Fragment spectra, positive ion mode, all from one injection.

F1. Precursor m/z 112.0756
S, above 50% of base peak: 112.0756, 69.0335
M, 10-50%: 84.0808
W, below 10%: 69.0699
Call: The ion is C6H10NO+. Likely class: Pyrrolidines. Elutes at 865 s.
Fragment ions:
  69.0335 C4H5O+ (C2H5N lost)
  69.0699 C5H9+ (HNCO lost)
  84.0808 C5H10N+ (CO lost)
  112.0756 precursor

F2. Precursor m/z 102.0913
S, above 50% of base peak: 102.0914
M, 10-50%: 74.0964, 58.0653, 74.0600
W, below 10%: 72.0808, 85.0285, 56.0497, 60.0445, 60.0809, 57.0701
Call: The ion is C5H12NO+. Elutes at 866 s.
Fragment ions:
  56.0497 C3H6N+ (C2H6O lost)
  57.0701 C4H9+ (CH3NO lost)
  58.0653 C3H8N+ (C2H4O lost)
  60.0445 C2H6NO+ (C3H6 lost)
  60.0809 C3H10N+ (C2H2O lost)
  72.0808 C4H10N+ (CH2O lost)
  74.0600 C3H8NO+ (C2H4 lost)
  74.0964 C4H12N+ (CO lost)
  102.0914 precursor

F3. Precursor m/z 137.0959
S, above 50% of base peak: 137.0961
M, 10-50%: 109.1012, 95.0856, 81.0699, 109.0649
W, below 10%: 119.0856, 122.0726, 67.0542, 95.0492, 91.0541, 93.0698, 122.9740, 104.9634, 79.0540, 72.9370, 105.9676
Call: The ion is C9H13O+. Elutes at 868 s.
Fragment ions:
  67.0542 C5H7+ (C4H6O lost)
  79.0540 C6H7+ (C3H6O lost)
  81.0699 C6H9+ (C3H4O lost)
  91.0541 C7H7+ (C2H6O lost)
  93.0698 C7H9+ (C2H4O lost)
  95.0492 C6H7O+ (C3H6 lost)
  95.0856 C7H11+ (C2H2O lost)
  109.0649 C7H9O+ (C2H4 lost)
  109.1012 C8H13+ (CO lost)
  119.0856 C9H11+ (H2O lost)
  122.0726 C8H10O+•
  137.0961 precursor

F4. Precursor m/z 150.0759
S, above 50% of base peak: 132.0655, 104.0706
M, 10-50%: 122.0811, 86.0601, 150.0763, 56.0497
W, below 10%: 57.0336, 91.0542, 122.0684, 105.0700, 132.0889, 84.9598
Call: Likely formula C5H11NO4 ([M+H]+, ion C5H12NO4+). Elutes at 868 s.
Fragment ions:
  56.0497 C3H6N+ (C2H6O4 lost)
  57.0336 C3H5O+ (C2H7NO3 lost)
  86.0601 C4H8NO+ (CH2O2 + H2O lost)
  104.0706 C4H10NO2+ (CH2O2 lost)
  122.0811 C4H12NO3+ (CO lost)
  132.0655 C5H10NO3+ (H2O lost)
  150.0763 precursor
Structure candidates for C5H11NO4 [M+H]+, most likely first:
  N-[1,3-dihydroxy-2-(hydroxymethyl)propan-2-yl]formamide, O=CNC(CO)(CO)CO, p=48%
  N-(2,3,4-trihydroxybutyl)formamide, O=CNCC(O)C(O)CO, p=10%
  none of these, p=42%

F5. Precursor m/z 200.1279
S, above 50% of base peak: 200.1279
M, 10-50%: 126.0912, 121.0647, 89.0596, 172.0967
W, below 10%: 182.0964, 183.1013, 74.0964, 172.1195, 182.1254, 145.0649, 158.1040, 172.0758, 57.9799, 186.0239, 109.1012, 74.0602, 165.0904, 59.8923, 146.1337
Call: The ion is C10H18NO3+. Elutes at 866 s.
Fragment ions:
  74.0602 C3H8NO+
  74.0964 C4H12N+
  89.0596 C4H9O2+
  109.1012 C8H13+ (C2H5NO3 lost)
  121.0647 C8H9O+ (C2H9NO2 lost)
  126.0912 C7H12NO+ (C3H6O2 lost)
  165.0904 C10H13O2+ (H2O + NH3 lost)
  172.0967 C8H14NO3+ (C2H4 lost)
  183.1013 C10H15O3+ (NH3 lost)
  200.1279 precursor
Structure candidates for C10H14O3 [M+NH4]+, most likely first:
  Mephenesin, Cc1ccccc1OCC(O)CO, p=12%
  2-(2-phenoxyethoxy)ethanol, OCCOCCOc1ccccc1, p=11%
  none of these, p=77%

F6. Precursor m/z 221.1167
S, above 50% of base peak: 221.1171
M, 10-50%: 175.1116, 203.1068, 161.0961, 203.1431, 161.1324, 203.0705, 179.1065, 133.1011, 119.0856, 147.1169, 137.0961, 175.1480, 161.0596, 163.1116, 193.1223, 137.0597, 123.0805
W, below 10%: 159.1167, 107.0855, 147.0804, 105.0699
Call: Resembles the [M+H]+ spectrum of Eremofortin B (C=C(C)C1CC2(C)C(=CC1=O)C1OC1C(O)C2C, m/z 249.1485); the precursor differs by -C2H4. Formula C13H16O3, [M+H]+. The scaffold is a hypothesis. Elutes at 868 s.
Fragment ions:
  105.0699 C8H9+
  107.0855 C8H11+
  119.0856 C9H11+
  123.0805 C8H11O+ (C5H6O2 lost)
  133.1011 C10H13+ (C3H4O3 lost)
  137.0597 C8H9O2+ (C5H8O lost)
  137.0961 C9H13O+ (C4H4O2 lost)
  147.0804 C10H11O+ (C3H6O2 lost)
  147.1169 C11H15+ (C2H2O3 lost)
  159.1167 C12H15+ (CH2O3 lost)
  161.0596 C10H9O2+ (C3H8O lost)
  161.0961 C11H13O+ (C2H4O2 lost)
  163.1116 C11H15O+ (C2H2O2 lost)
  175.1116 C12H15O+ (CH2O2 lost)
  179.1065 C11H15O2+ (C2H2O lost)
  193.1223 C12H17O2+ (CO lost)
  203.1068 C13H15O2+ (H2O lost)
  221.1171 precursor

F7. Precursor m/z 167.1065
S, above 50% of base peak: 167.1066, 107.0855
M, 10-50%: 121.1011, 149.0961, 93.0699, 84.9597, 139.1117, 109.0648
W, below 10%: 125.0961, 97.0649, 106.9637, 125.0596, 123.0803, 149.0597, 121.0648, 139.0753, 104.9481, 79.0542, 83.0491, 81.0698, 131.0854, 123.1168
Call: The ion is C10H15O2+. Elutes at 868 s.
Fragment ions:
  79.0542 C6H7+ (C4H8O2 lost)
  81.0698 C6H9+ (C4H6O2 lost)
  83.0491 C5H7O+ (C5H8O lost)
  93.0699 C7H9+ (C3H6O2 lost)
  97.0649 C6H9O+ (C4H6O lost)
  107.0855 C8H11+ (C2H4O2 lost)
  109.0648 C7H9O+ (C3H6O lost)
  121.0648 C8H9O+ (C2H6O lost)
  121.1011 C9H13+ (CH2O2 lost)
  123.0803 C8H11O+ (C2H4O lost)
  123.1168 C9H15+ (CO2 lost)
  125.0596 C7H9O2+ (C3H6 lost)
  125.0961 C8H13O+ (C2H2O lost)
  131.0854 C10H11+ (2 H2O lost)
  139.0753 C8H11O2+ (C2H4 lost)
  139.1117 C9H15O+ (CO lost)
  149.0961 C10H13O+ (H2O lost)
  167.1066 precursor

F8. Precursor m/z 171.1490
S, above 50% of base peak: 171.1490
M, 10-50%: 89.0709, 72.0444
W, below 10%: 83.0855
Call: Likely formula C9H18N2O ([M+H]+, ion C9H19N2O+). Elutes at 868 s.
Fragment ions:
  72.0444 C3H6NO+ (C6H13N lost)
  83.0855 C6H11+ (C3H8N2O lost)
  89.0709 C3H9N2O+ (C6H10 lost)
  171.1490 precursor
Structure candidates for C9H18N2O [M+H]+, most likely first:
  3-Cyclohexyl-1,1-dimethylurea, CN(C)C(=O)NC1CCCCC1, p=20%
  none of these, p=80%

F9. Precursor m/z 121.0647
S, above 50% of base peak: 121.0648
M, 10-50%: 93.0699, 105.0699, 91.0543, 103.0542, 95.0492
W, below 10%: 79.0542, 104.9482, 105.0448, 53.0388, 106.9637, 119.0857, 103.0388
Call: The ion is C8H9O+. Likely class: Benzene and substituted derivatives. Elutes at 865 s.
Fragment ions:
  53.0388 C4H5+ (C4H4O lost)
  79.0542 C6H7+ (C2H2O lost)
  91.0543 C7H7+ (CH2O lost)
  93.0699 C7H9+ (CO lost)
  95.0492 C6H7O+ (C2H2 lost)
  103.0542 C8H7+ (H2O lost)
  121.0648 precursor

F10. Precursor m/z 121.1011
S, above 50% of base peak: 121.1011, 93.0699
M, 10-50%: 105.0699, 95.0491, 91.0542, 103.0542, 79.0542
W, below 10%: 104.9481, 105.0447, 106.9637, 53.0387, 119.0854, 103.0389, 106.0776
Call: The ion is C9H13+. Elutes at 867 s.
Fragment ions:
  53.0387 C4H5+ (C5H8 lost)
  79.0542 C6H7+ (C3H6 lost)
  91.0542 C7H7+ (C2H6 lost)
  93.0699 C7H9+ (C2H4 lost)
  105.0699 C8H9+ (CH4 lost)
  121.1011 precursor
Structure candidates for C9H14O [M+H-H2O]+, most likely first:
  2-methylocta-3,5,7-trien-2-ol, C=CC=CC=CC(C)(C)O, p=6%
  nona-3,5,7-trien-2-ol, CC=CC=CC=CC(C)O, p=6%
  2,6-dimethylhept-5-en-3-yn-2-ol, CC(C)=CC#CC(C)(C)O, p=4%
  none of these, p=84%

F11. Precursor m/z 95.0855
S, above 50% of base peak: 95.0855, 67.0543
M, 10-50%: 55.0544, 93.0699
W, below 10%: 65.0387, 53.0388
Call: The ion is C7H11+. Elutes at 863 s.
Fragment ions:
  53.0388 C4H5+ (C3H6 lost)
  55.0544 C4H7+ (C3H4 lost)
  65.0387 C5H5+ (C2H6 lost)
  67.0543 C5H7+ (C2H4 lost)
  95.0855 precursor

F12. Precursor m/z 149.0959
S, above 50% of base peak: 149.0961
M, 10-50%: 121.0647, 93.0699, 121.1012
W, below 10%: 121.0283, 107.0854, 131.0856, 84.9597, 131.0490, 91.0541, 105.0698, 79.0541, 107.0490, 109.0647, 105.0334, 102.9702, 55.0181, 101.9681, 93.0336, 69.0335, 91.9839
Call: The ion is C10H13O+. Elutes at 868 s.
Fragment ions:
  55.0181 C3H3O+ (C7H10 lost)
  69.0335 C4H5O+ (C6H8 lost)
  79.0541 C6H7+ (C4H6O lost)
  91.0541 C7H7+ (C3H6O lost)
  93.0336 C6H5O+ (C4H8 lost)
  93.0699 C7H9+ (C3H4O lost)
  105.0334 C7H5O+ (C3H8 lost)
  105.0698 C8H9+ (C2H4O lost)
  107.0490 C7H7O+ (C3H6 lost)
  107.0854 C8H11+ (C2H2O lost)
  109.0647 C7H9O+ (C3H4 lost)
  121.0647 C8H9O+ (C2H4 lost)
  121.1012 C9H13+ (CO lost)
  131.0856 C10H11+ (H2O lost)
  149.0961 precursor

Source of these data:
Acquired on: Q Exactive HF
Study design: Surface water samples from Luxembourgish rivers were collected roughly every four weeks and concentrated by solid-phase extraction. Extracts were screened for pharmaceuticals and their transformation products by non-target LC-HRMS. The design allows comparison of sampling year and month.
Run details: method: LC-HRMS Q Exactive HF, positive mode; setting: river, Luxembourg monitoring; extract: solid-phase extraction (HLB disk), acetonitrile/water 10:90; material: river surface water
Dataset: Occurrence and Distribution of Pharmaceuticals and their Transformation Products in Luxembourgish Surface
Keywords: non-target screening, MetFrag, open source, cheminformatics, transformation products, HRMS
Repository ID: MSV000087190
